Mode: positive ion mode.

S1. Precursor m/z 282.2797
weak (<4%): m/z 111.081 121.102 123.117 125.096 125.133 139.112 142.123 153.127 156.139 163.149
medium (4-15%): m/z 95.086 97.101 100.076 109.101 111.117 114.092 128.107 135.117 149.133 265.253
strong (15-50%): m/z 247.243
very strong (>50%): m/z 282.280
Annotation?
Lipid FA 18:1 amide (C18H35NO, [M+H]+), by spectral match. Double-bond position and branching are not determined. (fatty acid amide). tR 24.9 min.
Assigned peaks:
m/z 95.086 C7H11+
m/z 97.101 C7H13+
m/z 100.076 C5H10NO+
m/z 109.101 C8H13+
m/z 111.081 C7H11O+
m/z 111.117 C8H15+
m/z 114.092 C6H12NO+
m/z 121.102 C9H13+
m/z 123.117 C9H15+
m/z 125.096 C8H13O+
m/z 125.133 C9H17+
m/z 128.107 C7H14NO+
m/z 135.117 C10H15+
m/z 139.112 C9H15O+
m/z 142.123 C8H16NO+
m/z 149.133 C11H17+
m/z 153.127 C10H17O+
m/z 156.139 C9H18NO+
m/z 247.243 C18H31+ loss of H2O + NH3
m/z 265.253 C18H33O+ loss of NH3
m/z 282.280 C18H36NO+ (precursor)

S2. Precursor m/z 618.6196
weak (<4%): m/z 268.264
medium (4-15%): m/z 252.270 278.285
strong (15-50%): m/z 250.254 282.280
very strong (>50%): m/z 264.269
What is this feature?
Lipid: Cer 18:1;O2/23:0 (C41H81NO3, [M+H-H2O]+). Double-bond positions are not determined. tR 25.2 min.
Assigned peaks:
m/z 250.254 C17H32N+
m/z 252.270 C17H34N+
m/z 264.269 C18H34N+
m/z 278.285 C19H36N+
m/z 282.280 C18H36NO+

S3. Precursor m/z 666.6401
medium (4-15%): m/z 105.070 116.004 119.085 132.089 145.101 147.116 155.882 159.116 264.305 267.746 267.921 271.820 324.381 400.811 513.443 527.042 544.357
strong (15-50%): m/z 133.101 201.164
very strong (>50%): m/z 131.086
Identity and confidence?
The ion is C42H84NO4+. Estimated probability 0.91. tR 25.2 min.
Assigned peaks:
m/z 105.070 C8H9+
m/z 119.085 C9H11+
m/z 131.086 C10H11+
m/z 133.101 C10H13+
m/z 145.101 C11H13+
m/z 201.164 C15H21+

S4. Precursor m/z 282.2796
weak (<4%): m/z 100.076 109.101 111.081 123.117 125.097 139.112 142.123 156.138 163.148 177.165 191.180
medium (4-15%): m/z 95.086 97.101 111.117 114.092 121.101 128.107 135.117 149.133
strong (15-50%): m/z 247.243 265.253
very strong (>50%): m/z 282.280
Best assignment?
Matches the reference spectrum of FA 18:1 amide: C18H35NO, ion [M+H]+. Double-bond position and branching are not determined. (fatty acid amide). tR 25.4 min.
Assigned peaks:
m/z 95.086 C7H11+
m/z 97.101 C7H13+
m/z 100.076 C5H10NO+
m/z 109.101 C8H13+
m/z 111.081 C7H11O+
m/z 111.117 C8H15+
m/z 114.092 C6H12NO+
m/z 121.101 C9H13+
m/z 123.117 C9H15+
m/z 125.097 C8H13O+
m/z 128.107 C7H14NO+
m/z 135.117 C10H15+
m/z 139.112 C9H15O+
m/z 142.123 C8H16NO+
m/z 149.133 C11H17+
m/z 156.138 C9H18NO+
m/z 247.243 C18H31+ loss of H2O + NH3
m/z 265.253 C18H33O+ loss of NH3
m/z 282.280 C18H36NO+ (precursor)

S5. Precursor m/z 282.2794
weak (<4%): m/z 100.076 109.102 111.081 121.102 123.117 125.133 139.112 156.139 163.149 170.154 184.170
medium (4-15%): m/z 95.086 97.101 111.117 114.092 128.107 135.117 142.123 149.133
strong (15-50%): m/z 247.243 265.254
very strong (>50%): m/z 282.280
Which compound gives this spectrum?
Lipid FA 18:1 amide (C18H35NO, [M+H]+), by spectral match. The chain is known only by its carbons and double bonds. Class: fatty acid amide. tR 25.5 min.
Assigned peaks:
m/z 95.086 C7H11+
m/z 97.101 C7H13+
m/z 100.076 C5H10NO+
m/z 109.102 C8H13+
m/z 111.081 C7H11O+
m/z 111.117 C8H15+
m/z 114.092 C6H12NO+
m/z 121.102 C9H13+
m/z 123.117 C9H15+
m/z 125.133 C9H17+
m/z 128.107 C7H14NO+
m/z 135.117 C10H15+
m/z 139.112 C9H15O+
m/z 142.123 C8H16NO+
m/z 149.133 C11H17+
m/z 156.139 C9H18NO+
m/z 170.154 C10H20NO+
m/z 184.170 C11H22NO+ loss of C7H14
m/z 247.243 C18H31+ loss of H2O + NH3
m/z 265.254 C18H33O+ loss of NH3
m/z 282.280 C18H36NO+ (precursor)

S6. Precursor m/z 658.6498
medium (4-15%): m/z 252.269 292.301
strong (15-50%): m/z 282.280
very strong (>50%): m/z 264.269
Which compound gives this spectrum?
Level 3: Cer 18:1;O2/26:1 | C44H85NO3 | [M+H-H2O]+. Double-bond positions are not determined. tR 25.5 min.
Assigned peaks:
m/z 252.269 C17H34N+
m/z 264.269 C18H34N+
m/z 282.280 C18H36NO+
m/z 292.301 C20H38N+

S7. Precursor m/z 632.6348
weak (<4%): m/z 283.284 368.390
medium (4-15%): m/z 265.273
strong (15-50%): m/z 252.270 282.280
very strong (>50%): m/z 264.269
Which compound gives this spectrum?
Head-group and chain ions give ceramide: Cer 18:1;O2/24:0, C42H83NO3, [M+H-H2O]+. tR 25.5 min.
Assigned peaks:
m/z 252.270 C17H34N+
m/z 264.269 C18H34N+
m/z 282.280 C18H36NO+

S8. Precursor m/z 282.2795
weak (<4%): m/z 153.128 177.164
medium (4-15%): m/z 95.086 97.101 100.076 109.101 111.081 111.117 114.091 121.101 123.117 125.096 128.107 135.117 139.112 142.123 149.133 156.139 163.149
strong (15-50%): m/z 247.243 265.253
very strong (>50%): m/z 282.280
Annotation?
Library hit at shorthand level: FA 18:1 amide | C18H35NO | [M+H]+. Double-bond position and branching are not determined. Belongs to fatty acid amide. tR 25.7 min.
Assigned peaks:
m/z 95.086 C7H11+
m/z 97.101 C7H13+
m/z 100.076 C5H10NO+
m/z 109.101 C8H13+
m/z 111.081 C7H11O+
m/z 111.117 C8H15+
m/z 114.091 C6H12NO+
m/z 121.101 C9H13+
m/z 123.117 C9H15+
m/z 125.096 C8H13O+
m/z 128.107 C7H14NO+
m/z 135.117 C10H15+
m/z 139.112 C9H15O+
m/z 142.123 C8H16NO+
m/z 149.133 C11H17+
m/z 153.128 C10H17O+
m/z 156.139 C9H18NO+
m/z 247.243 C18H31+ loss of H2O + NH3
m/z 265.253 C18H33O+ loss of NH3
m/z 282.280 C18H36NO+ (precursor)

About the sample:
Organism: Homo sapiens
Acquired on: LTQ Orbitrap Velos
Preparation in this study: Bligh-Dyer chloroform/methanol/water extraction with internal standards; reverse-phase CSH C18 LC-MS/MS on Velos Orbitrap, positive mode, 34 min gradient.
Strain: HEK293T-ACE2
Material: cells
Treatment: SARS-CoV-2 infection (USA-WA1/2020)
Dataset: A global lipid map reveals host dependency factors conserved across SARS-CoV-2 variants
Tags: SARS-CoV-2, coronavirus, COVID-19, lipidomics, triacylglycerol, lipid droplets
